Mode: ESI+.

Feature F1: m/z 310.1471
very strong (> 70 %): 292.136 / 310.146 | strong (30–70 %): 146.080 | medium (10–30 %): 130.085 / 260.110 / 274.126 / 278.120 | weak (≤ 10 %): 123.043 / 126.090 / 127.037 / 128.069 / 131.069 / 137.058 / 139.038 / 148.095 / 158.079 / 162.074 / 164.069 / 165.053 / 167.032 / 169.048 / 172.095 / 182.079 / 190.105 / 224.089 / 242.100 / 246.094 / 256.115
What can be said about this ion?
C12H24NO8+; most likely C12H23NO8 as [M+H]+. No structure assigned. Confidence 0.99. tR 0.9 min.
Fragment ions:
- 310.146 = C12H24NO8+ precursor
- 292.136 = C12H22NO7+
- 278.120 = C11H20NO7+
- 274.126 = C12H20NO6+
- 260.110 = C11H18NO6+
- 256.115 = C12H18NO5+
- 246.094 = C10H16NO6+
- 242.100 = C11H16NO5+
- 224.089 = C11H14NO4+
- 190.105 = C8H16NO4+
- 169.048 = C8H9O4+
- 165.053 = C9H9O3+
- 164.069 = C9H10NO2+
- 162.074 = C6H12NO4+
- 148.095 = C6H14NO3+
- 146.080 = C6H12NO3+
- 139.038 = C7H7O3+
- 137.058 = C8H9O2+
- 131.069 = C6H11O3+
- 130.085 = C6H12NO2+
- 128.069 = C6H10NO2+
- 127.037 = C6H7O3+
- 123.043 = C7H7O2+

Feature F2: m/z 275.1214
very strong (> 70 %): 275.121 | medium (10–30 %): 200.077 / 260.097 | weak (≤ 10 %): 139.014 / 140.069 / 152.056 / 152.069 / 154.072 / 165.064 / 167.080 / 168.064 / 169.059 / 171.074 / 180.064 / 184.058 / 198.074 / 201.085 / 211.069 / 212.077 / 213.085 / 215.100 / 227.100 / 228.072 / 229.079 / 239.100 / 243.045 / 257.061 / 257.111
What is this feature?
C11H19N2O6+; most likely C11H18N2O6 as [M+H]+. No structure assigned. Confidence 0.99. tR 0.7 min.
Fragment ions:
- 275.121 = C11H19N2O6+ precursor
- 260.097 = C10H16N2O6+•
- 239.100 = C11H15N2O4+
- 229.079 = C9H13N2O5+
- 228.072 = C9H12N2O5+•
- 227.100 = C10H15N2O4+
- 215.100 = C9H15N2O4+
- 213.085 = C9H13N2O4+
- 211.069 = C9H11N2O4+
- 201.085 = C8H13N2O4+
- 200.077 = C8H12N2O4+•
- 198.074 = C9H12NO4+
- 184.058 = C8H10NO4+
- 180.064 = C9H10NO3+
- 167.080 = C8H11N2O2+
- 165.064 = C8H9N2O2+
- 140.069 = C7H10NO2+

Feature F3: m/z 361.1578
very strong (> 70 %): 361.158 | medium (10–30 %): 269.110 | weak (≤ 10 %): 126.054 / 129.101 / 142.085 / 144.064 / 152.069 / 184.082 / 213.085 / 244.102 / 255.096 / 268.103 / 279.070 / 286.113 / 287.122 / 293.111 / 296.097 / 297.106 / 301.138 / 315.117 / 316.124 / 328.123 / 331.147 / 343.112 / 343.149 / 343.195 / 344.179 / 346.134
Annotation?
C15H25N2O8+; most likely C15H24N2O8 as [M+H]+. No structure assigned. Class: Carboxylic acids and derivatives. Confidence 0.93. tR 0.9 min.
Fragment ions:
- 361.158 = C15H25N2O8+ precursor
- 346.134 = C14H22N2O8+•
- 331.147 = C14H23N2O7+
- 328.123 = C14H20N2O7+•
- 297.106 = C13H17N2O6+
- 296.097 = C13H16N2O6+•
- 293.111 = C14H17N2O5+
- 269.110 = C12H17N2O5+
- 268.103 = C12H16N2O5+•
- 255.096 = C11H15N2O5+
- 244.102 = C10H16N2O5+•
- 213.085 = C9H13N2O4+
- 184.082 = C8H12N2O3+•
- 152.069 = C8H10NO2+
- 144.064 = C6H10NO3+
- 142.085 = C7H12NO2+
- 129.101 = C6H13N2O+
- 126.054 = C6H8NO2+

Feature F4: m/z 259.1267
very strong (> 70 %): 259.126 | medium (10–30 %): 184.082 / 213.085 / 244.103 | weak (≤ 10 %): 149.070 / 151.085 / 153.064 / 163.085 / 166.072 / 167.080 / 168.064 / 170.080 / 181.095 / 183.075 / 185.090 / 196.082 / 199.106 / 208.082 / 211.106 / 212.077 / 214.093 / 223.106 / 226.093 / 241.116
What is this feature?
C11H19N2O5+; most likely C11H18N2O5 as [M+H]+. No structure assigned. Confidence 1.00. tR 0.9 min.
Fragment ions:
- 259.126 = C11H19N2O5+ precursor
- 244.103 = C10H16N2O5+•
- 241.116 = C11H17N2O4+
- 223.106 = C11H15N2O3+
- 213.085 = C9H13N2O4+
- 212.077 = C9H12N2O4+•
- 211.106 = C10H15N2O3+
- 199.106 = C9H15N2O3+
- 185.090 = C8H13N2O3+
- 184.082 = C8H12N2O3+•
- 183.075 = C8H11N2O3+
- 170.080 = C8H12NO3+
- 163.085 = C9H11N2O+
- 151.085 = C8H11N2O+
Ranked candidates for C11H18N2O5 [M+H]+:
- 0.29 aplysiapalythine C, CN=C1CC(O)(CO)CC(NCC(=O)O)=C1OC
- 0.06 COC1=C(NC=C(O)CO)CC(O)(CO)CC1=N (in silico)
- 0.65 something else

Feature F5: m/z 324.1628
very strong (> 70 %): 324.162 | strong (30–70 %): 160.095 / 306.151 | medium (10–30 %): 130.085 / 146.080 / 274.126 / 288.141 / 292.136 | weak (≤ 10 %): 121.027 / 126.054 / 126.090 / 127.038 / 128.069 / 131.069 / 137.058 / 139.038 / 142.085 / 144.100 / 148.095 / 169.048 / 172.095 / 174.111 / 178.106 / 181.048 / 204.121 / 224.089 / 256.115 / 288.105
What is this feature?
C13H26NO8+; most likely C13H25NO8 as [M+H]+. No structure assigned. Confidence 0.90. tR 0.9 min.
Fragment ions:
- 324.162 = C13H26NO8+ precursor
- 306.151 = C13H24NO7+
- 292.136 = C12H22NO7+
- 288.141 = C13H22NO6+
- 274.126 = C12H20NO6+
- 256.115 = C12H18NO5+
- 224.089 = C11H14NO4+
- 204.121 = C9H18NO4+
- 178.106 = C7H16NO4+
- 174.111 = C8H16NO3+
- 172.095 = C8H14NO3+
- 169.048 = C8H9O4+
- 160.095 = C7H14NO3+
- 148.095 = C6H14NO3+
- 146.080 = C6H12NO3+
- 144.100 = C7H14NO2+
- 142.085 = C7H12NO2+
- 139.038 = C7H7O3+
- 131.069 = C6H11O3+
- 130.085 = C6H12NO2+
- 128.069 = C6H10NO2+
- 127.038 = C6H7O3+
- 126.054 = C6H8NO2+
- 121.027 = C7H5O2+

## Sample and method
Listed for the study as a whole: Synechococcus, environmental samples
MS platform: Orbitrap Fusion
Preparation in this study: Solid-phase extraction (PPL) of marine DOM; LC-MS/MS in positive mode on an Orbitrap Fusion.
Method: positive mode MS2, Orbitrap Fusion
Material: algal extract diluted in marine DOM
Dataset: DOM Interlab-LCMS 2021 - lab20
